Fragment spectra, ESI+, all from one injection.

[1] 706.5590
619.492 : 100.0%
706.560 : 63.0% [precursor]
632.523 : 23.2%
377.267 : 11.0% [C21H38NaO4+]
113.062 : 6.4%
Result: Best ion formula, uncertain: C40H77NNaO7+. Observed at 820 s.

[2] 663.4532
495.266 : 100.0% [C30H40O4P+]
439.204 : 63.2% [C26H32O4P+]
551.329 : 55.6% [C34H48O4P+]
383.141 : 44.5% [C22H24O4P+]
607.391 : 30.0% [C38H56O4P+]
327.078 : 24.1%
663.451 : 8.3% [precursor]
Result: [M+H]+ of Tris(2,4-di-tert-butylphenyl)phosphate (C42H63O4P); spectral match. CC(C)(C)c1ccc(OP(=O)(Oc2ccc(C(C)(C)C)cc2C(C)(C)C)Oc2ccc(C(C)(C)C)cc2C(C)(C)C)c(C(C)(C)C)c1. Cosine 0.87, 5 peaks. Observed at 704 s.

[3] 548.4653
548.465 : 100.0% [precursor]
270.243 : 79.7% [C16H32NO2+]
298.274 : 76.4% [C18H36NO2+]
326.306 : 70.5% [C20H40NO2+]
Result: C32H63NNaO4+; most likely C32H63NO4 as [M+Na]+. No structure assigned. This ion alone may not settle the call. Observed at 659 s.

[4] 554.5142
270.243 : 100.0% [C16H32NO2+]
298.274 : 93.8% [C18H36NO2+]
326.306 : 72.3% [C20H40NO2+]
354.337 : 66.6% [C22H44NO2+]
106.086 : 18.6% [C4H12NO2+]
88.076 : 17.7% [C4H10NO+]
311.294 : 5.5% [C20H39O2+]
288.254 : 4.9% [C16H34NO3+]
255.231 : 4.6% [C16H31O2+]
372.347 : 4.2% [C22H46NO3+]
Result: C34H68NO4+; most likely C34H67NO4 as [M+H]+. No structure assigned. Class: Fatty Acyls. Observed at 713 s.
Possible structures for C34H67NO4 [M+H]+ (probability): CCCCCCCCCCCCCCCCCC(=O)OCCN(CCO)C(=O)CCCCCCCCCCC (in silico): 0.12 | 2-(2-dodecanoyloxyethylamino)ethyl octadecanoate, CCCCCCCCCCCCCCCCCC(=O)OCCNCCOC(=O)CCCCCCCCCCC: 0.04 | other: 0.84

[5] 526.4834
270.243 : 100.0% [C16H32NO2+]
298.274 : 83.8% [C18H36NO2+]
326.306 : 83.2% [C20H40NO2+]
88.076 : 17.4% [C4H10NO+]
106.086 : 12.7% [C4H12NO2+]
227.201 : 5.9% [C14H27O2+]
288.254 : 5.3% [C16H34NO3+]
283.263 : 5.3% [C18H35O2+]
255.232 : 4.7% [C16H31O2+]
344.316 : 4.6% [C20H42NO3+]
Result: The ion is C32H64NO4+. Class: Fatty Acyls. Observed at 659 s.

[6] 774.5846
687.518 : 100.0% [C42H71O7+]
774.585 : 28.2% [precursor]
319.225 : 14.6%
700.550 : 5.6% [C43H74NO6+]
Result: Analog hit: DGTS 36:6 | [M+H]+ | delta +18.0106 | +H2O. That gives C46H80NO8+. Treat the relationship as a lead only. Observed at 770 s.

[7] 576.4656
105.001 : 100.0% [C3H5O2S+]
345.210 : 13.0%
85.101 : 12.2% [C6H13+]
97.101 : 10.9% [C7H13+]
531.408 : 9.9% [C30H59O5S+]
111.117 : 8.7% [C8H15+]
123.011 : 7.7% [C3H7O3S+]
273.189 : 5.7% [C15H29O2S+]
291.199 : 4.8% [C15H31O3S+]
77.006 : 4.5% [C2H5OS+]
83.086 : 4.2% [C6H11+]
Result: C32H66NO5S+; most likely C32H62O5S as [M+NH4]+. No structure assigned. Class: Carboxylic acids and derivatives. Observed at 625 s.

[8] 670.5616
670.562 : 100.0% [precursor]
236.150 : 81.5% [C10H22NO5+]
460.363 : 19.1% [C25H50NO6+]
446.348 : 17.9% [C24H48NO6+]
144.102 : 13.0% [C7H14NO2+]
474.379 : 12.2% [C26H52NO6+]
442.354 : 10.2% [C25H48NO5+]
428.338 : 9.6% [C24H46NO5+]
456.369 : 5.2% [C26H50NO5+]
432.330 : 4.6%
162.112 : 3.8% [C7H16NO3+]
414.322 : 3.4% [C23H44NO5+]
Result: [M+H]+ of DGTS 29:0, C39H75NO7 (rule-based lipid annotation). Observed at 807 s.

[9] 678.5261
591.460 : 100.0%
678.527 : 59.2% [precursor]
604.492 : 23.2%
363.251 : 9.6% [C20H36NaO4+]
113.061 : 6.0%
Result: Best ion formula, uncertain: C38H73NNaO7+. Observed at 774 s.

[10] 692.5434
605.476 : 100.0% [C35H66NaO6+]
692.544 : 66.7% [precursor]
618.508 : 22.1%
113.060 : 6.3% [C6H9O2+]
377.267 : 5.4% [C21H38NaO4+]
363.251 : 4.7% [C20H36NaO4+]
Result: Best ion formula, uncertain: C39H75NNaO7+. Observed at 803 s.

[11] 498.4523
298.274 : 100.0% [C18H36NO2+]
270.243 : 92.4% [C16H32NO2+]
88.076 : 12.5% [C4H10NO+]
106.086 : 9.0% [C4H12NO2+]
227.201 : 6.4% [C14H27O2+]
255.232 : 6.2% [C16H31O2+]
288.253 : 4.4% [C16H34NO3+]
316.285 : 4.4% [C18H38NO3+]
Result: The ion is C30H60NO4+. Class: Fatty Acyls. Observed at 616 s.

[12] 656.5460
656.547 : 100.0% [precursor]
236.150 : 79.7% [C10H22NO5+]
446.348 : 43.2% [C24H48NO6+]
428.337 : 23.4% [C24H46NO5+]
144.102 : 13.4% [C7H14NO2+]
162.113 : 4.0% [C7H16NO3+]
460.364 : 3.9% [C25H50NO6+]
Result: Level 3: DGTS 28:0 | C38H73NO7 | [M+H]+. Observed at 778 s.

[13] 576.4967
576.497 : 100.0% [precursor]
270.243 : 56.4% [C16H32NO2+]
298.274 : 52.0% [C18H36NO2+]
326.306 : 46.4% [C20H40NO2+]
354.337 : 40.2% [C22H44NO2+]
Result: C34H67NNaO4+; most likely C34H67NO4 as [M+Na]+. No structure assigned. Class: Fatty Acyls. This ion alone may not settle the call. Observed at 713 s.

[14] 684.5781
684.578 : 100.0% [precursor]
236.150 : 77.9% [C10H22NO5+]
460.364 : 40.3% [C25H50NO6+]
442.353 : 22.6% [C25H48NO5+]
144.102 : 13.0% [C7H14NO2+]
474.379 : 5.3% [C26H52NO6+]
162.113 : 3.4% [C7H16NO3+]
Result: Level 3: DGTS 30:0 | C40H77NO7 | [M+H]+. Observed at 820 s.

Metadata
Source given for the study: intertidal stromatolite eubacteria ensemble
Instrument: Q Exactive
Preparation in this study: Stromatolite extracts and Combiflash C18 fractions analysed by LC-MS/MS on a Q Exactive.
Sample: setting: intertidal pool
Data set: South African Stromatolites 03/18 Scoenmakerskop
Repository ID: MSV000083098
